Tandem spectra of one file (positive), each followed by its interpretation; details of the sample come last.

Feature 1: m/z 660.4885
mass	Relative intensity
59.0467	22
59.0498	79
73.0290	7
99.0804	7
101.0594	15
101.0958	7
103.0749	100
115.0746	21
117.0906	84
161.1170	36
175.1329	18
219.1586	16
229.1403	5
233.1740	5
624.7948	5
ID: Likely formula C32H66O12 ([M+NH4]+, ion C32H70NO12+). (p = 0.95). RT 499 s.
Ranked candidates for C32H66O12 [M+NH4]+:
- CCOCC(O)COC(C)COC(C)COC(C)COC(C)COC(C)COC(C)COC(C)COC(C)COC(C)CO 7%
- CC(CO)OCC(C)OCC(C)OCC(C)OCC(C)OCC(C)OCC(C)OCC(C)OCC(C)OCC(C)OCCO (in silico) 6%
- something else 87%
Peaks:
- 59.0498 C3H7O+
- 73.0290 C3H5O2+
- 99.0804 C6H11O+
- 101.0594 C5H9O2+
- 101.0958 C6H13O+
- 103.0749 C5H11O2+
- 115.0746 C6H11O2+
- 117.0906 C6H13O2+
- 161.1170 C8H17O3+
- 175.1329 C9H19O3+
- 219.1586 C11H23O4+
- 233.1740 C12H25O4+

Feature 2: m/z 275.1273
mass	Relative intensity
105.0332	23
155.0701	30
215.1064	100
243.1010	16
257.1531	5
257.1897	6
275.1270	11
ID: The ion is C16H19O4+. (p = 0.99). RT 502 s.
Peaks:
- 105.0332 C7H5O+
- 155.0701 C8H11O3+
- 215.1064 C14H15O2+ loss of C2H4O2
- 243.1010 C15H15O3+ loss of CH4O
- 275.1270 precursor

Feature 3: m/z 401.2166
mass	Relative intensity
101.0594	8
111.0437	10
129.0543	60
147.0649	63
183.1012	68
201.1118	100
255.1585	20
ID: The ion is C20H33O8+. (p = 1.00). RT 516 s.
Peaks:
- 101.0594 C5H9O2+
- 111.0437 C6H7O2+
- 129.0543 C6H9O3+
- 147.0649 C6H11O4+
- 183.1012 C10H15O3+
- 201.1118 C10H17O4+
- 255.1585 C14H23O4+

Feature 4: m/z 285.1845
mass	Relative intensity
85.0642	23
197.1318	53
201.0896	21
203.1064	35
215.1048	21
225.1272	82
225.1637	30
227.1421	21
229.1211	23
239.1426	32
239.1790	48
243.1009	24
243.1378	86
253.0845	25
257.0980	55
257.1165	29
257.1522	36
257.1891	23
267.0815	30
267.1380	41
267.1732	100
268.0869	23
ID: The ion is C19H25O2+. (p = 0.99). RT 516 s.
Peaks:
- 85.0642 C5H9O+
- 197.1318 C15H17+ loss of C4H8O2
- 201.0896 C13H13O2+ loss of C6H12
- 203.1064 C13H15O2+ loss of C6H10
- 225.1272 C16H17O+ loss of C3H8O
- 225.1637 C17H21+ loss of C2H4O2
- 227.1421 C16H19O+ loss of C3H6O
- 229.1211 C15H17O2+ loss of C4H8
- 239.1426 C17H19O+ loss of C2H6O
- 239.1790 C18H23+ loss of CH2O2
- 243.1378 C16H19O2+ loss of C3H6
- 257.1522 C17H21O2+ loss of C2H4
- 257.1891 C18H25O+ loss of CO
- 267.1732 C19H23O+ loss of H2O

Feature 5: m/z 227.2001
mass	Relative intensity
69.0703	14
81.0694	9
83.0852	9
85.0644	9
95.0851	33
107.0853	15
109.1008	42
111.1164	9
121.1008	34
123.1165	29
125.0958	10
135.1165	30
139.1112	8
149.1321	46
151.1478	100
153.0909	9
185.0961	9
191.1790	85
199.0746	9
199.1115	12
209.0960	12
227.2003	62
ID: The ion is C14H27O2+. (p = 1.00). RT 517 s.
Peaks:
- 69.0703 C5H9+
- 81.0694 C6H9+
- 83.0852 C6H11+
- 85.0644 C5H9O+
- 95.0851 C7H11+
- 107.0853 C8H11+
- 109.1008 C8H13+
- 111.1164 C8H15+
- 121.1008 C9H13+
- 123.1165 C9H15+
- 125.0958 C8H13O+
- 139.1112 C9H15O+ loss of C5H12O
- 149.1321 C11H17+ loss of C3H10O2
- 151.1478 C11H19+ loss of C3H8O2
- 191.1790 C14H23+ loss of 2 H2O
- 227.2003 precursor

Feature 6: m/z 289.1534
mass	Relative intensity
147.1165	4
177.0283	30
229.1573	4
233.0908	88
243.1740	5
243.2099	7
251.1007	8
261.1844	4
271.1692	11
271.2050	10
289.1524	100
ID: Likely formula C12H27O4P ([M+Na]+, ion C12H27NaO4P+). Class: Organic phosphoric acids and derivatives. (p = 0.90). RT 554 s.
Ranked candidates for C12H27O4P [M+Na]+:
- Triisobutyl phosphate, CC(C)COP(=O)(OCC(C)C)OCC(C)C 27%
- Tributyl phosphate, CCCCOP(=O)(OCCCC)OCCCC 6%
- something else 67%
Peaks:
- 147.1165 C11H15+
- 177.0283 C4H11NaO4P+
- 233.0908 C8H19NaO4P+ loss of C4H8
- 289.1524 precursor

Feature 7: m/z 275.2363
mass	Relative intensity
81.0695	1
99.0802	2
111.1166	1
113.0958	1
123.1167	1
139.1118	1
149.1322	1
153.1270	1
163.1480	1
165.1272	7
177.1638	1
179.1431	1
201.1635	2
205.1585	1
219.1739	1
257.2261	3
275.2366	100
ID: The ion is C19H31O+. (p = 1.00). RT 630 s.
Peaks:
- 81.0695 C6H9+
- 99.0802 C6H11O+
- 111.1166 C8H15+
- 113.0958 C7H13O+
- 123.1167 C9H15+
- 139.1118 C9H15O+
- 149.1322 C11H17+
- 153.1270 C10H17O+
- 163.1480 C12H19+
- 165.1272 C11H17O+
- 177.1638 C13H21+ loss of C6H10O
- 179.1431 C12H19O+ loss of C7H12
- 201.1635 C15H21+ loss of C4H10O
- 205.1585 C14H21O+ loss of C5H10
- 219.1739 C15H23O+ loss of C4H8
- 257.2261 C19H29+ loss of H2O
- 275.2366 precursor

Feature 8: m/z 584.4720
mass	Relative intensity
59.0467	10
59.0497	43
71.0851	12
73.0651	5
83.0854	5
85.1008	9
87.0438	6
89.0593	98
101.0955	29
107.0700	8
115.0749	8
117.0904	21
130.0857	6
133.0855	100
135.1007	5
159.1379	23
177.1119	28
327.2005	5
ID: Likely formula C30H62O9 ([M+NH4]+, ion C30H66NO9+). (p = 0.97). RT 641 s.
Peaks:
- 59.0497 C3H7O+
- 71.0851 C5H11+
- 73.0651 C4H9O+
- 83.0854 C6H11+
- 85.1008 C6H13+
- 87.0438 C4H7O2+
- 89.0593 C4H9O2+
- 101.0955 C6H13O+
- 107.0700 C4H11O3+
- 115.0749 C6H11O2+
- 117.0904 C6H13O2+
- 133.0855 C6H13O3+
- 135.1007 C6H15O3+
- 159.1379 C9H19O2+
- 177.1119 C8H17O4+
- 327.2005 C14H31O8+

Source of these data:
Source given for the study: environmental samples
Mass spectrometer: LTQ Orbitrap Elite
Material: aerosol
Latitude and longitude as deposited: 32.63 N, 117.14 W
Method: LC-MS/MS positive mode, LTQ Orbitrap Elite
Setting: coastal air
Project: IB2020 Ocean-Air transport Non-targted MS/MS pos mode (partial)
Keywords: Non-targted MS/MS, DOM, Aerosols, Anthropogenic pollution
